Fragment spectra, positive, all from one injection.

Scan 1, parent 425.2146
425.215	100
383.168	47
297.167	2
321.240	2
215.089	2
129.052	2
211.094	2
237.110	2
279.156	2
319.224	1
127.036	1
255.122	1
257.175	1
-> C20H34NaO8+; most likely C20H34O8 as [M+Na]+. No structure assigned. (p = 1.00). Retention 994 s.
Peaks: 129.052 C4H10NaO3+; 215.089 C8H16NaO5+; 297.167 C14H26NaO5+; 383.168 C17H28NaO8+ (C3H6 lost); 425.215 C20H34NaO8+ (precursor)

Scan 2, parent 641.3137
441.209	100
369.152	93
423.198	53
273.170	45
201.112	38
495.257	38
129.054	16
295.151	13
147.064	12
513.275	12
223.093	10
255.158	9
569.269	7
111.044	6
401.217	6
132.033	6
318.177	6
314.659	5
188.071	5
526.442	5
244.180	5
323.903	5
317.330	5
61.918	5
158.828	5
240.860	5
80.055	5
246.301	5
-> C30H50NaO13+; most likely C30H50O13 as [M+Na]+. No structure assigned. (p = 0.92). Retention 997 s.
Peaks: 111.044 C6H7O2+; 129.054 C6H9O3+; 147.064 C6H11O4+; 201.112 C10H17O4+; 255.158 C14H23O4+; 273.170 C14H25O5+; 295.151 C14H24NaO5+; 369.152 C16H26NaO8+; 401.217 C20H33O8+; 423.198 C20H32NaO8+; 441.209 C20H34NaO9+; 495.257 C24H40NaO9+

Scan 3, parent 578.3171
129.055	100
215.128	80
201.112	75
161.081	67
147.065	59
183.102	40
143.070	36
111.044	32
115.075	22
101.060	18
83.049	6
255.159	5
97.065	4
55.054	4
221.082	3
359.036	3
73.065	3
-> C27H48NO12+; most likely C27H44O12 as [M+NH4]+. No structure assigned. Class: Carboxylic acids and derivatives. (p = 0.96). Retention 1013 s.
Peaks: 83.049 C5H7O+; 97.065 C6H9O+; 101.060 C5H9O2+; 111.044 C6H7O2+; 115.075 C6H11O2+; 129.055 C6H9O3+; 143.070 C7H11O3+; 147.065 C6H11O4+; 161.081 C7H13O4+; 183.102 C10H15O3+; 201.112 C10H17O4+; 215.128 C11H19O4+; 255.159 C14H23O4+
Chance of each structure for C27H44O12 [M+NH4]+: 0.15 COC(=O)CCCCC(=O)OCCCCOC(=O)CCCCC(=O)OCCCCOC(=O)CCCCC(=O)O (in silico); 0.85 none of these

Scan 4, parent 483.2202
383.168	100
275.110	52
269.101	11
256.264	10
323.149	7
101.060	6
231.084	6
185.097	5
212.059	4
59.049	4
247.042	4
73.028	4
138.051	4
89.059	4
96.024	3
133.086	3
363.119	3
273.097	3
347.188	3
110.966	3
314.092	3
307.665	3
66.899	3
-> No confident match or formula. Retention 1018 s.

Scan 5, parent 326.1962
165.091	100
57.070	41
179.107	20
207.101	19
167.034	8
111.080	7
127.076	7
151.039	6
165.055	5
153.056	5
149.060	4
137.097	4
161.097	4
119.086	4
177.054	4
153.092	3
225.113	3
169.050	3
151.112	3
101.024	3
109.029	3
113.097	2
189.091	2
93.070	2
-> The ion is C17H28NO5+. (p = 0.92). Retention 1020 s.
Peaks: 57.070 C4H9+; 111.080 C7H11O+; 127.076 C7H11O2+; 149.060 C9H9O2+; 151.039 C8H7O3+; 153.056 C8H9O3+; 165.055 C9H9O3+; 165.091 C10H13O2+; 167.034 C8H7O4+; 179.107 C11H15O2+; 207.101 C12H15O3+

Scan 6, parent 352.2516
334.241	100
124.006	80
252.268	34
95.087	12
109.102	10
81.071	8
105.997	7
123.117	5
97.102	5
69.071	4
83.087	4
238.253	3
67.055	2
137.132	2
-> C17H38NO4S+; most likely C17H37NO4S as [M+H]+. No structure assigned. Class: Organic sulfonic acids and derivatives. (p = 0.98). Retention 1022 s.
Peaks: 123.117 C9H15+; 124.006 C2H6NO3S+; 252.268 C17H34N+ (H4O4S lost); 334.241 C17H36NO3S+ (H2O lost)
Chance of each structure for C17H37NO4S [M+H]+: 0.30 Capnine, CC(C)CCCCCCCCCCCC(O)C(N)CS(=O)(=O)O; 0.08 CCCCCCCCCCCCCCC(O)C(N)CS(=O)(=O)O (in silico); 0.62 none of these

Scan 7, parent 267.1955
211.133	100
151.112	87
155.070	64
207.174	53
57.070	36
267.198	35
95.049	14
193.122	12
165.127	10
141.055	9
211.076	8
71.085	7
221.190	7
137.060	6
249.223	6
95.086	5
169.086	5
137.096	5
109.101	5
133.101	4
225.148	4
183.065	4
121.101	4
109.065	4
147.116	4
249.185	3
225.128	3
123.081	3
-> The ion is C16H27O3+. (p = 1.00). Retention 1022 s.
Peaks: 57.070 C4H9+; 71.085 C5H11+; 95.049 C6H7O+; 95.086 C7H11+; 109.101 C8H13+; 133.101 C10H13+; 137.060 C8H9O2+; 137.096 C9H13O+; 141.055 C7H9O3+; 151.112 C10H15O+; 155.070 C8H11O3+; 165.127 C11H17O+; 169.086 C9H13O3+ (C7H14 lost); 193.122 C12H17O2+ (C4H10O lost); 207.174 C14H23O+ (C2H4O2 lost); 211.133 C12H19O3+ (C4H8 lost); 221.190 C15H25O+ (CH2O2 lost); 225.148 C13H21O3+ (C3H6 lost); 267.198 C16H27O3+ (precursor)

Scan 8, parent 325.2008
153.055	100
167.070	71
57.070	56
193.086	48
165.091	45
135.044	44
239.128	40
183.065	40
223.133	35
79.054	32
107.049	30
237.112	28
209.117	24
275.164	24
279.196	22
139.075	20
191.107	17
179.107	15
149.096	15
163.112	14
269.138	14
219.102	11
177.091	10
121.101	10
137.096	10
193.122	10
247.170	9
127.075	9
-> The ion is C18H29O5+. (p = 0.99). Retention 1030 s.
Peaks: 57.070 C4H9+; 79.054 C6H7+; 107.049 C7H7O+; 121.101 C9H13+; 127.075 C7H11O2+; 135.044 C8H7O2+; 137.096 C9H13O+; 139.075 C8H11O2+; 149.096 C10H13O+; 153.055 C8H9O3+; 163.112 C11H15O+; 165.091 C10H13O2+; 167.070 C9H11O3+; 177.091 C11H13O2+; 179.107 C11H15O2+; 183.065 C9H11O4+; 191.107 C12H15O2+; 193.086 C11H13O3+; 193.122 C12H17O2+; 209.117 C12H17O3+; 223.133 C13H19O3+; 237.112 C13H17O4+ (C5H12O lost); 239.128 C13H19O4+ (C5H10O lost); 247.170 C16H23O2+ (C2H6O3 lost); 269.138 C14H21O5+ (C4H8 lost); 275.164 C17H23O3+ (CH6O2 lost); 279.196 C17H27O3+ (CH2O2 lost)

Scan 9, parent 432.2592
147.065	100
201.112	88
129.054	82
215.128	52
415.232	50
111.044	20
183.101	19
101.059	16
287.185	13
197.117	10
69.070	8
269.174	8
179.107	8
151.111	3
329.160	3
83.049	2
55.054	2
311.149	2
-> C21H38NO8+; most likely C21H34O8 as [M+NH4]+. No structure assigned. (p = 0.98). Retention 1044 s.
Peaks: 69.070 C5H9+; 101.059 C5H9O2+; 111.044 C6H7O2+; 129.054 C6H9O3+; 147.065 C6H11O4+; 179.107 C11H15O2+; 183.101 C10H15O3+; 197.117 C11H17O3+; 201.112 C10H17O4+; 215.128 C11H19O4+; 269.174 C15H25O4+; 287.185 C15H27O5+; 415.232 C21H35O8+ (NH3 lost)

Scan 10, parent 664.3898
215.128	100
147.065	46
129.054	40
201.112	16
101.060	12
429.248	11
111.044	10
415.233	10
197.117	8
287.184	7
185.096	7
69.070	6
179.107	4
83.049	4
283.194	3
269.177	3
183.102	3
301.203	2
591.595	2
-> C32H58NO13+; most likely C32H54O13 as [M+NH4]+. No structure assigned. (p = 0.96). Retention 1050 s.
Peaks: 69.070 C5H9+; 101.060 C5H9O2+; 111.044 C6H7O2+; 129.054 C6H9O3+; 147.065 C6H11O4+; 179.107 C11H15O2+; 185.096 C13H13O+; 197.117 C11H17O3+; 201.112 C10H17O4+; 215.128 C11H19O4+; 287.184 C15H27O5+; 415.233 C21H35O8+; 429.248 C22H37O8+

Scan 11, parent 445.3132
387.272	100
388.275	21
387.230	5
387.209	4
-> The ion is C22H46NaO7+. Class: Organooxygen compounds. Another ion of the same compound would help confirm this. (p = 0.97). Retention 1066 s.
Peaks: 387.272 C19H40NaO6+ (C3H6O lost)

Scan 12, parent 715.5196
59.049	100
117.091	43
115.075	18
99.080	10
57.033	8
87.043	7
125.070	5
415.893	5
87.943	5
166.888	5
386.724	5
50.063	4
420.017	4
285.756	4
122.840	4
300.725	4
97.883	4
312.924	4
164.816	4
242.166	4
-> [M+H]+ of C36H74O13: PPG (12), CC(O)COC(C)COC(C)COC(C)COC(C)COC(C)COC(C)COC(C)COC(C)COC(C)COC(C)COC(C)CO. Class: Organooxygen compounds. (p = 0.92). Retention 1067 s.
Peaks: 57.033 C3H5O+; 59.049 C3H7O+; 87.043 C4H7O2+; 99.080 C6H11O+; 115.075 C6H11O2+; 117.091 C6H13O2+
Chance of each structure for C36H74O13 [M+H]+: 0.92 PPG (12), CC(O)COC(C)COC(C)COC(C)COC(C)COC(C)COC(C)COC(C)COC(C)COC(C)COC(C)COC(C)CO; 0.08 none of these

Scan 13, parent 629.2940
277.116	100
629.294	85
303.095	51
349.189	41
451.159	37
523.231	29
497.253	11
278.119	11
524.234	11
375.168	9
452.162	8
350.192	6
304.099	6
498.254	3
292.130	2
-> Not annotated. Retention 1087 s.

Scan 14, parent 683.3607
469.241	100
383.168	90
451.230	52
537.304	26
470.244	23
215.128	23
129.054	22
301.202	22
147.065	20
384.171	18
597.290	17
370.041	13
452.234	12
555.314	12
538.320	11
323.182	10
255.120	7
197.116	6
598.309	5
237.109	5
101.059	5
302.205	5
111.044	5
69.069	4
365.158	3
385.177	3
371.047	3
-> C33H56NaO13+; most likely C33H56O13 as [M+Na]+. No structure assigned. (p = 0.95). Retention 1095 s.
Peaks: 69.069 C5H9+; 101.059 C5H9O2+; 111.044 C6H7O2+; 129.054 C6H9O3+; 147.065 C6H11O4+; 197.116 C11H17O3+; 215.128 C11H19O4+; 237.109 C11H18NaO4+; 255.120 C11H20NaO5+; 301.202 C16H29O5+; 323.182 C16H28NaO5+; 383.168 C17H28NaO8+; 451.230 C22H36NaO8+; 469.241 C22H38NaO9+; 537.304 C27H46NaO9+; 555.314 C27H48NaO10+

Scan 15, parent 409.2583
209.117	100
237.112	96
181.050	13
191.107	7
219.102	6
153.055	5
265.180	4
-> C23H37O6+; most likely C23H36O6 as [M+H]+. No structure assigned. (p = 0.85). Retention 1158 s.
Peaks: 153.055 C8H9O3+; 181.050 C9H9O4+; 191.107 C12H15O2+; 209.117 C12H17O3+; 219.102 C13H15O3+; 237.112 C13H17O4+

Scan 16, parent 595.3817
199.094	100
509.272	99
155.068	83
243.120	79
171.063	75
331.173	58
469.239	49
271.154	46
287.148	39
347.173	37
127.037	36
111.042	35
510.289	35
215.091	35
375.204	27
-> C31H56NaO9+; most likely C31H56O9 as [M+Na]+. No structure assigned. Class: Benzene and substituted derivatives. (p = 0.96). Retention 1166 s.
Peaks: 111.042 C4H8NaO2+; 127.037 C4H8NaO3+; 155.068 C6H12NaO3+; 171.063 C6H12NaO4+; 199.094 C8H16NaO4+; 215.091 C10H15O5+; 243.120 C10H20NaO5+; 271.154 C14H23O5+; 287.148 C14H23O6+; 331.173 C14H28NaO7+; 509.272 C25H42NaO9+ (C6H14 lost)
Chance of each structure for C31H56O9 [M+Na]+: 0.34 CCCCCCC(C)(C)c1ccc(OCCOCCOCCOCCOCCOCCOCCOCCO)cc1; 0.03 CCC(C)(C)CC(C)(C)c1ccc(OCCOCCOCCOCCOCCOCCOCCOCCO)cc1 (in silico); 0.63 none of these

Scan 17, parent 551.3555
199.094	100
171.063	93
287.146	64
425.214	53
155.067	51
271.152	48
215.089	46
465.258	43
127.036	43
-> C29H52NaO8+; most likely C29H52O8 as [M+Na]+. No structure assigned. Class: Benzene and substituted derivatives. (p = 0.94). Retention 1169 s.
Peaks: 127.036 C4H8NaO3+; 155.067 C6H12NaO3+; 171.063 C6H12NaO4+; 199.094 C8H16NaO4+; 215.089 C8H16NaO5+; 271.152 C12H24NaO5+; 287.146 C12H24NaO6+; 425.214 C20H34NaO8+
Chance of each structure for C29H52O8 [M+Na]+: 0.48 CCCCCCC(C)(C)c1ccc(OCCOCCOCCOCCOCCOCCOCCO)cc1; 0.03 CCC(C)(C)CC(C)(C)c1ccc(OCCOCCOCCOCCOCCOCCOCCO)cc1 (in silico); 0.49 none of these

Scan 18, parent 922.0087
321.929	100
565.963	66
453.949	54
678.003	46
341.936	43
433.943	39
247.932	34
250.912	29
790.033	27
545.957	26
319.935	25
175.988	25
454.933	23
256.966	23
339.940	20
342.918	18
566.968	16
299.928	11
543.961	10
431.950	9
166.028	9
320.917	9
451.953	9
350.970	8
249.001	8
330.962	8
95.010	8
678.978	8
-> No annotation. Retention 1182 s.

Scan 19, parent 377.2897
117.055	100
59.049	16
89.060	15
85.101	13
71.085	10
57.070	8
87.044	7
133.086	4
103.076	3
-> C20H41O6+; most likely C20H40O6 as [M+H]+. No structure assigned. Class: Carboxylic acids and derivatives. (p = 0.99). Retention 1217 s.
Peaks: 57.070 C4H9+; 59.049 C3H7O+; 71.085 C5H11+; 85.101 C6H13+; 87.044 C4H7O2+; 89.060 C4H9O2+; 117.055 C5H9O3+
Chance of each structure for C20H40O6 [M+H]+: 0.15 CCCCCCCCCCCOCCOCCOCCOCC(=O)OC (in silico); 0.85 none of these

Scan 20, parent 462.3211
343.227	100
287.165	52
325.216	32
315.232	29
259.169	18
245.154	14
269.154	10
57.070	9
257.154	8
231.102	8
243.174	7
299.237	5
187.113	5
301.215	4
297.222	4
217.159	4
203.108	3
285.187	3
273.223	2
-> C27H44NO5+; most likely C27H40O5 as [M+NH4]+. No structure assigned. (p = 0.95). Retention 1236 s.
Peaks: 57.070 C4H9+; 187.113 C13H15O+; 231.102 C14H15O3+; 243.174 C17H23O+; 245.154 C16H21O2+; 257.154 C17H21O2+; 259.169 C17H23O2+; 287.165 C18H23O3+; 297.222 C21H29O+; 299.237 C21H31O+; 301.215 C20H29O2+; 315.232 C21H31O2+; 343.227 C22H31O3+

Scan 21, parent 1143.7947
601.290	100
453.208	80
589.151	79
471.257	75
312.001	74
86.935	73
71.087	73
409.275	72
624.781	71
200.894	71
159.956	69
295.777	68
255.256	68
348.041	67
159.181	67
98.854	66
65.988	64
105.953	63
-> Unassigned. Retention 1242 s.

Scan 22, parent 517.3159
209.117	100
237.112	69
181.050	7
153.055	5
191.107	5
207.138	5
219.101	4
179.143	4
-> The ion is C30H45O7+. (p = 0.99). Retention 1254 s.
Peaks: 153.055 C8H9O3+; 181.050 C9H9O4+; 191.107 C12H15O2+; 207.138 C13H19O2+; 209.117 C12H17O3+; 219.101 C13H15O3+; 237.112 C13H17O4+

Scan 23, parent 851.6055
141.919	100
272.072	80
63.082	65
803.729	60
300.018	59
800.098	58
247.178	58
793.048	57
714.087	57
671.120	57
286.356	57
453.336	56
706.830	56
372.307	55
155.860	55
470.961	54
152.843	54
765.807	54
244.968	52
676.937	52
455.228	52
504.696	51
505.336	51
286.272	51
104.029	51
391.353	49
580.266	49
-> Unknown. Retention 1270 s.

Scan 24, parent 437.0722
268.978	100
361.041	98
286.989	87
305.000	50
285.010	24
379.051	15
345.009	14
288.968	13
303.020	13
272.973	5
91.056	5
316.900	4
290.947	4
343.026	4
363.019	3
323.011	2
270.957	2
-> Unknown. Retention 1278 s.

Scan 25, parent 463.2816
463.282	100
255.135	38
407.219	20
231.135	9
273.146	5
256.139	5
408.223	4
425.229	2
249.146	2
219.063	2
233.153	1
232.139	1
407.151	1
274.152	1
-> C28H40NaO4+; most likely C28H40O4 as [M+Na]+. No structure assigned. Class: Prenol lipids. (p = 0.98). Retention 1294 s.
Peaks: 219.063 C10H12NaO4+; 231.135 C13H20NaO2+; 249.146 C13H22NaO3+; 255.135 C15H20NaO2+; 273.146 C15H22NaO3+; 407.219 C24H32NaO4+ (C4H8 lost); 463.282 C28H40NaO4+ (precursor)
Chance of each structure for C28H40O4 [M+Na]+: 0.06 CCCCCC=CC(C)=CC=CC(=O)OC1CCC2C(O)c3occ(C)c3CC2(C)C1C; 0.06 CCCCCC=CC(C)=CC=CC(=O)OC1CCC2C(=O)C(=O)C(=C(C)C)CC2(C)C1C (in silico); 0.88 none of these

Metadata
Instrument: Q Exactive
Run type: blank
Data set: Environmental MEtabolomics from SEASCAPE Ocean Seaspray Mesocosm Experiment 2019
